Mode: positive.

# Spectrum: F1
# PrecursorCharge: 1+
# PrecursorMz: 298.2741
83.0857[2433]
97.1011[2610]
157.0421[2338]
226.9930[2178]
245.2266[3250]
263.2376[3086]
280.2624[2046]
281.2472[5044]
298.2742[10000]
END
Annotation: Composition C18H36NO2+; not identified further. Eluted at 2.0 min. CE 23.
Peak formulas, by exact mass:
- 298.2742 C18H36NO2+ precursor
- 281.2472 C18H33O2+ (NH3 lost)
- 280.2624 C18H34NO+ (H2O lost)
- 263.2376 C18H31O+ (H2O + NH3 lost)
- 245.2266 C18H29+ (2 H2O + NH3 lost)
- 97.1011 C7H13+
- 83.0857 C6H11+

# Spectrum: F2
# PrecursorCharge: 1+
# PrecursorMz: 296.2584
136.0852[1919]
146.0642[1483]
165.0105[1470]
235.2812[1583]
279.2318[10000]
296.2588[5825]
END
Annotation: Composition C18H34NO2+; not identified further. Eluted at 2.4 min. CE 23.
Peak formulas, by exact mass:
- 296.2588 C18H34NO2+ precursor
- 279.2318 C18H31O2+ (NH3 lost)
Possible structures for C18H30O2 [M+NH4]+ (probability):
- 2-methoxy-4-undecylphenol, CCCCCCCCCCCc1ccc(O)c(OC)c1 (8%)
- 4-decyl-1,2-dimethoxybenzene, CCCCCCCCCCc1ccc(OC)c(OC)c1 (3%)
- none of these (89%)

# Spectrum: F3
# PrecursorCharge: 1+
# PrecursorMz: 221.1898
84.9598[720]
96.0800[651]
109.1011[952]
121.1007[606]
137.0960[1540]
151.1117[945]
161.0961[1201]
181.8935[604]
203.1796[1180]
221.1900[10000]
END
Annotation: Composition C15H25O+; not identified further. Eluted at 2.4 min. CE 23.
Peak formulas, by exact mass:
- 221.1900 C15H25O+ precursor
- 203.1796 C15H23+ (H2O lost)
- 151.1117 C10H15O+ (C5H10 lost)
- 137.0960 C9H13O+ (C6H12 lost)
- 121.1007 C9H13+
- 109.1011 C8H13+

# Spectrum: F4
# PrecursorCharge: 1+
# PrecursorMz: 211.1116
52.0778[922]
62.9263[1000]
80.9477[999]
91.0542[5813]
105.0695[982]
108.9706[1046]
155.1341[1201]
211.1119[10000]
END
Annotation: Ion C15H15O+, likely [M+H]+ of C15H14O; structure open. Eluted at 2.8 min. CE 23.
Peak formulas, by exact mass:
- 211.1119 C15H15O+ precursor
- 105.0695 C8H9+
- 91.0542 C7H7+
Possible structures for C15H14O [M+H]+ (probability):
- Dihydrochalcone, O=C(CCc1ccccc1)c1ccccc1 (27%)
- none of these (73%)

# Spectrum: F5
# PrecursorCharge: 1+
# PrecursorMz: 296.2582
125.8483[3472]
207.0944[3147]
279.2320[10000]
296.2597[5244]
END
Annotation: Composition C18H34NO2+; not identified further. Eluted at 2.8 min. CE 23.
Peak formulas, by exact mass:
- 296.2597 C18H34NO2+ precursor
- 279.2320 C18H31O2+ (NH3 lost)
Possible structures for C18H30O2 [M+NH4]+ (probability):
- 2-methoxy-4-undecylphenol, CCCCCCCCCCCc1ccc(O)c(OC)c1 (8%)
- 4-decyl-1,2-dimethoxybenzene, CCCCCCCCCCc1ccc(OC)c(OC)c1 (3%)
- none of these (89%)

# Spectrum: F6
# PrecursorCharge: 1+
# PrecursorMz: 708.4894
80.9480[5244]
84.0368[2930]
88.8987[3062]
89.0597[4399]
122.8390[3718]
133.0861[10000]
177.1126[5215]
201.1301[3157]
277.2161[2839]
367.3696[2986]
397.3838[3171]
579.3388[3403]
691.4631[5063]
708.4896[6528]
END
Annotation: Ion C36H70NO12+, likely [M+NH4]+ of C36H66O12; structure open. Eluted at 3.2 min. CE 23.
Peak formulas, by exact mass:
- 708.4896 C36H70NO12+ precursor
- 691.4631 C36H67O12+ (NH3 lost)
- 579.3388 C28H51O12+
- 277.2161 C18H29O2+
- 177.1126 C8H17O4+
- 133.0861 C6H13O3+
- 89.0597 C4H9O2+
Possible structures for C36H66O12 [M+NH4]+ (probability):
- CCCCCCCCc1ccc(OCCOCCOCCOCCOCCOCCOCCOCCOCCOCCOCCO)cc1 (42%)
- Octoxynol-11, CC(C)(C)CC(C)(C)c1ccc(OCCOCCOCCOCCOCCOCCOCCOCCOCCOCCOCCO)cc1 (36%)
- none of these (22%)

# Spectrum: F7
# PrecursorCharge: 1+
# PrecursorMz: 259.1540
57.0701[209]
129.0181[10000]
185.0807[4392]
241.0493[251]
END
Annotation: Ion C13H23O5+, likely [M+H]+ of C13H22O5; structure open. Eluted at 3.3 min. CE 23.
Peak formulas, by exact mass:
- 185.0807 C9H13O4+ (C4H10O lost)
- 129.0181 C5H5O4+
Possible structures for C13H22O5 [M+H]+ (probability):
- dibutyl 3-oxopentanedioate, CCCCOC(=O)CC(=O)CC(=O)OCCCC (8%)
- dibutyl 2-acetylpropanedioate, CCCCOC(=O)C(C(C)=O)C(=O)OCCCC (4%)
- none of these (88%)

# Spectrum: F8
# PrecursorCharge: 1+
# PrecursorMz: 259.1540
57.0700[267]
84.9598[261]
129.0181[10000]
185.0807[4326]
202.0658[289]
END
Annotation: Ion C13H23O5+, likely [M+H]+ of C13H22O5; structure open. Eluted at 4.0 min. CE 23.
Peak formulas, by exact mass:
- 185.0807 C9H13O4+ (C4H10O lost)
- 129.0181 C5H5O4+
Possible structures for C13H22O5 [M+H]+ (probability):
- dibutyl 3-oxopentanedioate, CCCCOC(=O)CC(=O)CC(=O)OCCCC (8%)
- dibutyl 2-acetylpropanedioate, CCCCOC(=O)C(C(C)=O)C(=O)OCCCC (4%)
- none of these (88%)

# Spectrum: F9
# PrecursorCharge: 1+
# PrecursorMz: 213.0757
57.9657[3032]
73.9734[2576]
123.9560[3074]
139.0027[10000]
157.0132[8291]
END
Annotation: Composition C10H13O5+; not identified further. Likely class: Furans. Eluted at 4.1 min. CE 23.
Peak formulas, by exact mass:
- 157.0132 C6H5O5+ (C4H8 lost)

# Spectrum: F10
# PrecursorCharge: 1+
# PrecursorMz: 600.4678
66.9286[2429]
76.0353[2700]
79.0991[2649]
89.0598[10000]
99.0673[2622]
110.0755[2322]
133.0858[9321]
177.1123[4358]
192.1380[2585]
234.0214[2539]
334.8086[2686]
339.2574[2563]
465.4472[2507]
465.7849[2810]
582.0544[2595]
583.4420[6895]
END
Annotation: Composition C30H66NO10+; not identified further. Likely class: Organooxygen compounds. Eluted at 4.4 min. CE 23.
Peak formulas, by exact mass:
- 583.4420 C30H63O10+ (NH3 lost)
- 192.1380 C12H18NO+
- 177.1123 C8H17O4+
- 133.0858 C6H13O3+
- 89.0598 C4H9O2+

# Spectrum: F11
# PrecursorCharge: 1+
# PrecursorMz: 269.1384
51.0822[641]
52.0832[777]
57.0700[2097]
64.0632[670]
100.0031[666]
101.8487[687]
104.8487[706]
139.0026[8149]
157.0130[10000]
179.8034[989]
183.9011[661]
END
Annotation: Ion C14H21O5+, likely [M+H]+ of C14H20O5; structure open. Likely class: Furans. Eluted at 4.5 min. CE 23.
Peak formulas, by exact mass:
- 157.0130 C6H5O5+
- 57.0700 C4H9+

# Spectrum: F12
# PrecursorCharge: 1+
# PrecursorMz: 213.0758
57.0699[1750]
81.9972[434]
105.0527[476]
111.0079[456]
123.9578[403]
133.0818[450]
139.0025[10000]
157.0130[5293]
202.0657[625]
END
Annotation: Ion C10H13O5+, likely [M+H]+ of C10H12O5; structure open. Likely class: Furans. Eluted at 4.6 min. CE 23.
Peak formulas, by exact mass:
- 157.0130 C6H5O5+ (C4H8 lost)
- 111.0079 C5H3O3+
- 57.0699 C4H9+
Possible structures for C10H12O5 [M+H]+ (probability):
- 2-butoxycarbonylfuran-3-carboxylic acid, CCCCOC(=O)c1occc1C(=O)O (8%)
- 3-butoxycarbonylfuran-2-carboxylic acid, CCCCOC(=O)c1ccoc1C(=O)O (3%)
- none of these (89%)

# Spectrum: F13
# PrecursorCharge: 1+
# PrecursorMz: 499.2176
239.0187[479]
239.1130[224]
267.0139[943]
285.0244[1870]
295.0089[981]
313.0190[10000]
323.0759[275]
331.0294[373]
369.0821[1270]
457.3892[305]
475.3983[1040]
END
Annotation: Formula only (level 4): ion C24H35O11+; adduct uncertain. Eluted at 4.7 min. CE 23.
Peak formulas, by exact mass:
- 369.0821 C16H17O10+
- 313.0190 C12H9O10+
- 285.0244 C11H9O9+
- 267.0139 C11H7O8+
- 239.0187 C10H7O7+

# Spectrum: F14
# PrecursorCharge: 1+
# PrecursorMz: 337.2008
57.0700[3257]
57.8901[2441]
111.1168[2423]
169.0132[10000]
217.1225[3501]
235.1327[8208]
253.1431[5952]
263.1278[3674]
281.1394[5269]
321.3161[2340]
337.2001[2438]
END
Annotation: Composition C19H29O5+; not identified further. Possibly formed in the source. Eluted at 4.7 min. CE 23.
Peak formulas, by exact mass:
- 337.2001 C19H29O5+ precursor
- 263.1278 C15H19O4+ (C4H10O lost)
- 253.1431 C14H21O4+ (C5H8O lost)
- 235.1327 C14H19O3+
- 217.1225 C14H17O2+
- 169.0132 C7H5O5+
- 111.1168 C8H15+
- 57.0700 C4H9+

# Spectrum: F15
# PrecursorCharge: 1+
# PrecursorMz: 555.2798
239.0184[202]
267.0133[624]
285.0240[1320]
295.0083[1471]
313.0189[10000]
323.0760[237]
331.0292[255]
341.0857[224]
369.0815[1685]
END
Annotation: Tentative composition C28H43O11+. Eluted at 4.8 min. CE 23.
Peak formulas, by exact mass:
- 369.0815 C16H17O10+
- 313.0189 C12H9O10+
- 295.0083 C12H7O9+
- 285.0240 C11H9O9+
- 267.0133 C11H7O8+

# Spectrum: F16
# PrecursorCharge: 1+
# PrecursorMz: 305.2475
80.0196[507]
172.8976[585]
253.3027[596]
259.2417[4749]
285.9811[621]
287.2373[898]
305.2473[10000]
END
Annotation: Composition C20H33O2+; not identified further. Eluted at 4.9 min. CE 23.
Peak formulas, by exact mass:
- 305.2473 C20H33O2+ precursor
- 287.2373 C20H31O+ (H2O lost)
- 259.2417 C19H31+ (CH2O2 lost)
Possible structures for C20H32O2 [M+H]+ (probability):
- 8-Abietenic acid, CC(C)C1CCC2=C(CCC3C(C)(C(=O)O)CCCC23C)C1 (19%)
- 8(14)-Abietenic acid, CC(C)C1C=C2CCC3C(C)(C(=O)O)CCCC3(C)C2CC1 (5%)
- CCC1(C)C=C2CCC3C(C)(C(=O)O)CCCC3(C)C2CC1 (3%)
- none of these (73%)

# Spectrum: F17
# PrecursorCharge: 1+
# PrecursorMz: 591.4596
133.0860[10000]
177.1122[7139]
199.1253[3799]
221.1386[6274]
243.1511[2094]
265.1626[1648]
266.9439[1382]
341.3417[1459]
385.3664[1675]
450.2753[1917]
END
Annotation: Tentative composition C34H64NaO6+. Eluted at 5.4 min. CE 23.
Peak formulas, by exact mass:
- 385.3664 C24H49O3+
- 341.3417 C22H45O2+

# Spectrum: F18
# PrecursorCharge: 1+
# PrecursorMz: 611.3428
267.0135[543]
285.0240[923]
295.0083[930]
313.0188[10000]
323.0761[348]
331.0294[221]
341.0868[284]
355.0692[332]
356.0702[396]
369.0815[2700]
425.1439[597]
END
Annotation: Precursor ion composition C32H51O11+; no structure assigned. Eluted at 5.7 min. CE 23.
Peak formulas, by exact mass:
- 425.1439 C20H25O10+
- 369.0815 C16H17O10+
- 313.0188 C12H9O10+
- 295.0083 C12H7O9+
- 285.0240 C11H9O9+
- 267.0135 C11H7O8+

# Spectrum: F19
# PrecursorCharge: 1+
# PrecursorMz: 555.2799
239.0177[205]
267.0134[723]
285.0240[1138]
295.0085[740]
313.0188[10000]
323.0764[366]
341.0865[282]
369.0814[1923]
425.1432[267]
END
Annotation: Tentative composition C28H43O11+. Eluted at 5.7 min. CE 23.
Peak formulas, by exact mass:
- 369.0814 C16H17O10+
- 313.0188 C12H9O10+
- 295.0085 C12H7O9+
- 285.0240 C11H9O9+
- 267.0134 C11H7O8+

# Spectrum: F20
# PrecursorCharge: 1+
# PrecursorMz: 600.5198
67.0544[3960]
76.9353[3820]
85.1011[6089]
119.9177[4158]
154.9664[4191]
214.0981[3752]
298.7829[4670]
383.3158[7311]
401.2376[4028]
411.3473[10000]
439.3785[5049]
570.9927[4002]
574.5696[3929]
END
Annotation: Lipid: TG 32:0 (C35H66O6, [M+NH4]+). Only the total of carbons and double bonds is known. Eluted at 5.8 min. CE 23.
Peak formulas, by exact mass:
- 439.3785 C27H51O4+
- 411.3473 C25H47O4+
- 383.3158 C23H43O4+
- 85.1011 C6H13+
- 67.0544 C5H7+

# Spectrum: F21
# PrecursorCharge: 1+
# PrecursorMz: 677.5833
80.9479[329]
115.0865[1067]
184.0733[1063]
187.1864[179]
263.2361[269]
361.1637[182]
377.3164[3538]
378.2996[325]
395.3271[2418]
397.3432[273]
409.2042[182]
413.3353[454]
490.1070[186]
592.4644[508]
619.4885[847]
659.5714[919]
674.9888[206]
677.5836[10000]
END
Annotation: Best formula C41H76N2O5 as [M+H]+; not identified further. Eluted at 5.9 min. CE 23.
Peak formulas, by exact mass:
- 677.5836 C41H77N2O5+ precursor
- 659.5714 C41H75N2O4+ (H2O lost)
- 397.3432 C23H45N2O3+
- 395.3271 C23H43N2O3+
- 378.2996 C23H40NO3+
- 377.3164 C23H41N2O2+
- 263.2361 C18H31O+
- 184.0733 C9H12O4+•
- 115.0865 C5H11N2O+

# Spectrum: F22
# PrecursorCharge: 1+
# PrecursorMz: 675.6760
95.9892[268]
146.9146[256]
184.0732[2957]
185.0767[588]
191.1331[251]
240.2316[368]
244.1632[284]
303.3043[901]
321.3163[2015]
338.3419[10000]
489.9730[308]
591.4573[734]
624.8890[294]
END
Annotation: [2M+H]+ of FA 22:1 amide, C22H43NO. This ion alone may not settle the call. Eluted at 6.1 min. CE 23.
Peak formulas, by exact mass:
- 338.3419 C22H44NO+
- 303.3043 C22H39+

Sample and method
Organism: Homo sapiens
Mass spectrometer: Thermo Orbitrap Exploris 240
Study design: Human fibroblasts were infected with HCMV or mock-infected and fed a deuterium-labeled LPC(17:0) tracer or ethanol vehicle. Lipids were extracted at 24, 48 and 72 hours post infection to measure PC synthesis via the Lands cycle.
This injection: time: 72 hours post infection; material: cultured fibroblast cells; strain: HFF-hTERT fibroblasts; treatment: HCMV infection (TB40/E-GFP); sample source: Primary human fibroblast cells (HFF)
Data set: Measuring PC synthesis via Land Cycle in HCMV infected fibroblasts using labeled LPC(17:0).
